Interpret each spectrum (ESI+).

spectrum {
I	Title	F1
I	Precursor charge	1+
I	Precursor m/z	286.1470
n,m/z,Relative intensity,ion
1,240.144,38,
2,226.894,8,
3,192.139,100,C12H18NO+ loss of C2H6O2S
4,184.911,3,
5,184.072,4,
6,170.866,5,
7,169.878,1,
8,150.091,18,C9H12NO+
9,136.076,28,C8H10NO+
10,124.075,12,
11,123.071,3,
12,122.097,10,C8H12N+
13,121.064,2,
14,109.059,4,
15,108.080,5,C7H10N+
16,81.071,8,C6H9+
17,79.056,13,
18,77.038,5,C6H5+
19,69.070,3,
20,67.054,3,
}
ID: Ion C14H24NO3S+, likely [M+H]+ of C14H23NO3S; structure open. Likely class: Carboxylic acids and derivatives. Eluted at 21.0 min.

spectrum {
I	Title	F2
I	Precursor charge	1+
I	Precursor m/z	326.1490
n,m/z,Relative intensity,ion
1,326.145,18,
2,280.150,2,
3,280.133,15,
4,235.138,4,
5,203.850,4,
6,195.051,35,
7,194.869,5,
8,185.076,5,
9,167.059,100,C8H9NO3+•
10,140.049,33,C10H6N+
}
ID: Ion C18H20N3O3+, likely [M+H]+ of C18H19N3O3; structure open. Eluted at 21.1 min.

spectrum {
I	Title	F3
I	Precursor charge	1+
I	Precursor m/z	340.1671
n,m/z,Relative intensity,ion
1,340.171,7,
2,294.163,3,
3,209.070,23,C13H9N2O+
4,199.078,20,
5,181.075,100,C12H9N2+
6,154.066,45,C11H8N+
7,127.054,4,C10H7+
}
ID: Ion C19H22N3O3+, likely [M+H]+ of C19H21N3O3; structure open. Eluted at 21.4 min.
Possible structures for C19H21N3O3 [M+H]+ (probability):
  Cc1nc(C(=O)NC(CC(C)C)C(=O)O)cc2c1[nH]c1ccccc12, p=0.05
  CCC(C)C(NC(=O)c1cc2c([nH]c3ccccc32)c(C)n1)C(=O)O, p=0.05
  something else, p=0.90

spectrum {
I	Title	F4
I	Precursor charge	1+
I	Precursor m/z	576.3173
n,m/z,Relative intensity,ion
1,576.324,100,precursor
2,411.257,10,C27H31N4+
3,411.234,46,C29H31O2+
4,312.170,71,C18H22N3O2+
5,284.173,60,C12H22N5O3+
6,265.151,8,C9H21N4O5+
7,196.075,11,C13H10NO+
8,185.107,67,C12H13N2+
9,183.109,7,C4H15N4O4+
10,168.081,23,C12H10N+
11,158.100,13,
12,130.066,4,C9H8N+
13,72.079,4,
}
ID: Ion C32H42N5O5+, likely [M+H]+ of C32H41N5O5; structure open. Eluted at 22.1 min.
Possible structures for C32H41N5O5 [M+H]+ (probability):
  CC(C)C(NC(=O)C(NC(=O)C1Cc2c([nH]c3ccccc23)CN1C)C(C)C)C(=O)NC(Cc1ccccc1)C(=O)O (in silico), p=0.15
  something else, p=0.85

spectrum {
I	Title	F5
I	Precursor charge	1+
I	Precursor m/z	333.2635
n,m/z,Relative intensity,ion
1,279.234,100,C18H31O2+ loss of 3 H2O
2,279.220,25,
3,261.223,24,C18H29O+ loss of H8O4
4,179.144,13,C12H19O+
5,176.984,27,
6,167.147,19,
7,165.128,19,C11H17O+
8,159.117,19,C12H15+
9,151.147,25,C11H19+
10,149.128,18,
11,135.116,12,
12,133.099,9,
13,131.086,23,C10H11+
14,119.078,41,
15,113.105,11,
16,109.107,16,
17,105.069,15,C8H9+
18,95.083,53,
19,91.051,7,
20,83.081,9,
21,81.070,25,C6H9+
22,79.055,13,C6H7+
23,72.082,4,
24,69.069,8,C5H9+
25,67.057,41,
}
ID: Ion C18H37O5+, likely [M+H]+ of C18H36O5; structure open. Likely class: Fatty Acyls. Eluted at 22.6 min.
Possible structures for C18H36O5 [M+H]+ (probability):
  7,10,12-trihydroxyoctadecanoic acid, CCCCCCC(O)CC(O)CCC(O)CCCCCC(=O)O, p=0.04
  9,10,13-trihydroxystearic acid, CCCCCC(O)CCC(O)C(O)CCCCCCCC(=O)O, p=0.03
  Isophloionolic acid, O=C(O)CCCCCCCC(O)C(O)CCCCCCCCO, p=0.03
  something else, p=0.90

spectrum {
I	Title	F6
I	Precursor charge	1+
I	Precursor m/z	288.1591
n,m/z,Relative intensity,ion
1,243.985,2,
2,242.154,100,C16H20NO+ loss of CH2O2
3,214.159,17,C15H20N+ loss of C2H2O3
4,201.891,2,
5,200.105,9,
6,188.107,10,C12H14NO+
7,186.089,7,
8,184.111,3,
9,173.097,2,
10,173.084,2,
11,172.860,2,
12,172.111,17,C12H14N+
13,172.086,11,
14,171.111,2,
15,171.079,11,
16,170.097,4,C12H12N+
17,158.097,2,
18,157.088,9,
19,156.081,4,C11H10N+
20,145.101,7,C11H13+
21,144.079,2,
22,143.084,17,
23,141.067,2,
24,140.984,2,
25,136.113,3,
26,129.068,8,
27,128.062,21,C10H8+•
28,127.054,5,C10H7+
29,117.069,6,
30,116.062,1,
31,115.055,2,
32,115.049,3,
33,105.028,2,
34,96.084,2,
35,91.056,8,
36,55.055,2,
}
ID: Composition C17H22NO3+; not identified further. Likely class: Carboxylic acids and derivatives. Eluted at 22.7 min.

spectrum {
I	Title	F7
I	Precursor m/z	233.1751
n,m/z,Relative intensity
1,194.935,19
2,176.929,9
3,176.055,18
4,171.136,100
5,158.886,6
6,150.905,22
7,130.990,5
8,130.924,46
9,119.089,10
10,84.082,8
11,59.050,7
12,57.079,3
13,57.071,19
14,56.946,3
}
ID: Not annotated. Eluted at 24.2 min.

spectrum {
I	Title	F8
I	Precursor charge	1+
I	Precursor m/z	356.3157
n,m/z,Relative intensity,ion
1,356.315,7,precursor
2,338.307,39,C21H40NO2+ loss of H2O
3,320.295,100,C21H38NO+ loss of 2 H2O
4,297.829,8,
5,294.144,5,
6,293.205,7,
7,269.845,5,
8,268.971,13,
9,268.000,39,
10,266.995,18,
11,255.870,5,
12,255.136,3,
13,252.831,3,
14,251.977,15,
15,250.967,7,
16,249.189,6,
17,248.061,9,
18,223.932,3,
19,200.856,10,
20,190.818,5,
21,179.084,5,
22,178.020,5,
23,169.867,4,
24,166.072,9,
25,161.103,10,
26,161.091,10,
27,130.064,4,
28,127.889,6,
29,91.055,3,
30,86.100,4,
31,84.958,6,
32,81.068,7,
33,73.048,13,
34,65.039,4,
35,56.967,3,
36,55.934,4,
}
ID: Composition C21H42NO3+; not identified further. Eluted at 24.4 min.

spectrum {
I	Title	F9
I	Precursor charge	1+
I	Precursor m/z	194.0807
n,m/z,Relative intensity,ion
1,135.043,100,C8H7O2+ loss of C2H5NO
2,134.897,5,
3,107.049,61,C7H7O+ loss of C3H5NO2
4,104.047,1,
5,89.043,6,
6,79.058,9,
7,77.041,32,
8,58.068,10,
9,51.027,3,
}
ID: Composition C10H12NO3+; not identified further. Eluted at 25.3 min.

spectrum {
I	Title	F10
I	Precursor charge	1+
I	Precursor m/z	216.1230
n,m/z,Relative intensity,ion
1,216.123,80,precursor
2,198.113,100,C10H16NO3+ loss of H2O
3,133.940,10,
4,128.071,16,C6H10NO2+ loss of C4H8O2
5,128.062,10,
6,126.088,6,
7,99.045,3,
8,92.898,8,
9,84.960,11,
10,83.051,8,
11,77.038,8,
12,71.051,24,
13,70.067,2,
14,70.063,13,
}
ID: Ion C10H18NO4+, likely [M+H]+ of C10H17NO4; structure open. Eluted at 25.4 min.

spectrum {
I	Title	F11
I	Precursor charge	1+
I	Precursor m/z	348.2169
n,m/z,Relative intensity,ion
1,331.198,15,
2,331.183,25,
3,331.161,4,
4,313.178,23,
5,313.038,4,
6,302.824,5,
7,295.176,17,
8,285.191,7,
9,283.172,3,
10,269.192,100,C19H25O+ loss of CH5NO3
11,267.176,15,C19H23O+ loss of CH7NO3
12,251.191,3,
13,241.170,3,
14,211.143,6,
15,187.106,4,
16,185.129,17,
17,183.114,17,
18,181.102,25,C14H13+
19,180.099,11,
20,175.116,4,
21,173.091,18,
22,171.079,5,
23,169.100,14,
24,168.091,5,
25,165.064,6,
26,160.085,4,
27,159.119,4,
28,159.072,9,
29,157.101,5,C12H13+
30,155.086,12,C12H11+
31,154.076,5,
32,152.056,4,
33,142.077,11,
34,129.070,13,C10H9+
35,128.067,5,
36,97.065,15,C6H9O+
}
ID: Composition C20H30NO4+; not identified further. Eluted at 26.3 min.

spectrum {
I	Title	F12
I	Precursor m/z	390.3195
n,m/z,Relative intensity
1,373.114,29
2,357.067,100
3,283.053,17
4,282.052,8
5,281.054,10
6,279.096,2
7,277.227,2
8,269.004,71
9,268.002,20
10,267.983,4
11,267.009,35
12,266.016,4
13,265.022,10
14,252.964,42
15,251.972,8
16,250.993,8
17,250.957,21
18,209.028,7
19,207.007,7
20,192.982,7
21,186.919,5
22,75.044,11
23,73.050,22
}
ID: Not annotated. Eluted at 26.7 min.

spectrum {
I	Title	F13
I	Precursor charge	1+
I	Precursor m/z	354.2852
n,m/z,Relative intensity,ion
1,175.128,6,
2,163.138,10,
3,145.118,3,
4,119.071,2,
5,119.064,3,
6,107.071,3,
7,103.076,100,C5H11O2+
8,101.097,12,C6H13O+
9,89.058,2,
10,87.045,19,C4H7O2+
11,59.050,39,C3H7O+
12,57.074,9,
13,55.064,4,
14,55.056,3,
}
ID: Ion C17H40NO6+, likely [M+NH4]+ of C17H36O6; structure open. Likely class: Organooxygen compounds. Eluted at 27.7 min.
Possible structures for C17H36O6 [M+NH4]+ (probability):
  CCCCOCCOCCOCOCCOCCOCCCC, p=0.42
  something else, p=0.58

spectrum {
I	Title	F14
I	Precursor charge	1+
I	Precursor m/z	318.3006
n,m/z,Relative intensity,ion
1,318.299,100,precursor
2,300.292,4,C18H38NO2+ loss of H2O
3,300.283,3,
4,282.285,4,
5,270.279,41,C17H36NO+ loss of CH4O2
6,238.238,1,
7,122.080,1,
8,118.084,2,
9,104.074,2,
10,88.076,11,C4H10NO+
11,71.091,1,
12,60.045,3,C2H6NO+
13,57.069,1,
14,56.051,1,
}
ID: Composition C18H40NO3+; not identified further. Eluted at 28.6 min.
Possible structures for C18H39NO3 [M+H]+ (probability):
  N,N-bis(2-hydroxyethyl)tetradecan-1-amine oxide, CCCCCCCCCCCCCC[N+]([O-])(CCO)CCO, p=0.27
  something else, p=0.73

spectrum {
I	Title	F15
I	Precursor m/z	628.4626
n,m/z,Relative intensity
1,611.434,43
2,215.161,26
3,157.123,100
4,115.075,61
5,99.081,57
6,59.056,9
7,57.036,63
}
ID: No confident match or formula. Eluted at 28.9 min.

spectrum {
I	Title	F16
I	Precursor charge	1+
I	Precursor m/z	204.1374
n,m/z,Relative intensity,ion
1,204.138,79,precursor
2,189.115,33,C12H15NO+•
3,188.107,100,C12H14NO+ loss of CH4
4,174.091,16,C11H12NO+ loss of C2H6
5,161.085,2,
6,148.074,1,
7,147.104,2,
8,147.067,3,
9,146.096,2,
10,146.072,5,
11,145.090,1,
12,145.067,3,
13,144.081,2,
14,132.081,2,
15,131.072,5,
16,131.052,1,
17,130.065,7,C9H8N+ loss of C4H10O
18,129.071,2,
19,128.062,2,
20,120.080,1,
21,119.087,3,
22,117.070,2,
23,115.053,2,
24,106.066,2,
25,105.072,1,
26,91.056,3,
27,79.055,1,
28,77.040,2,
}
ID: Composition C13H18NO+; not identified further. Eluted at 29.5 min.

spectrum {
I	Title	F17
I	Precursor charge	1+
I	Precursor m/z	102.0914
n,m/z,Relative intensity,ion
1,72.083,8,
2,61.929,10,
3,60.990,2,
4,58.066,100,C3H8N+ loss of C2H4O
}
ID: Composition C5H12NO+; not identified further. Eluted at 29.7 min.

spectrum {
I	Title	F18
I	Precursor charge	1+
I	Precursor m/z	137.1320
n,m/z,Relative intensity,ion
1,95.086,33,C7H11+ loss of C3H6
2,81.069,41,
3,79.054,100,C6H7+ loss of C4H10
4,67.058,5,
5,65.041,9,
6,55.058,25,
7,53.041,16,
8,51.023,8,C4H3+ loss of C6H14
9,50.016,8,
}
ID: Composition C10H17+; not identified further. Eluted at 29.8 min.
Possible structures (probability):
  citronellal, CC(C)=CCCC(C)CC=O as [M+H-H2O]+, p=0.06
  Borneol, CC1(C)C2CCC1(C)C(O)C2 as [M+H-H2O]+, p=0.04
  Terpinen-4-ol, CC1=CCC(O)(C(C)C)CC1 as [M+H-H2O]+, p=0.04
  Camphene, C=C1C2CCC(C2)C1(C)C as [M+H]+, p=0.04
  something else, p=0.82

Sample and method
Source given for the study: vinegar
Acquired on: Agilent 5977B,  TripleTOF5600
Run details: material: commercial vinegar
Project: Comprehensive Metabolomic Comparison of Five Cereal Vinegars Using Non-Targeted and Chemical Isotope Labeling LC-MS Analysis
Tags: GC-MS, LC-MS
MassIVE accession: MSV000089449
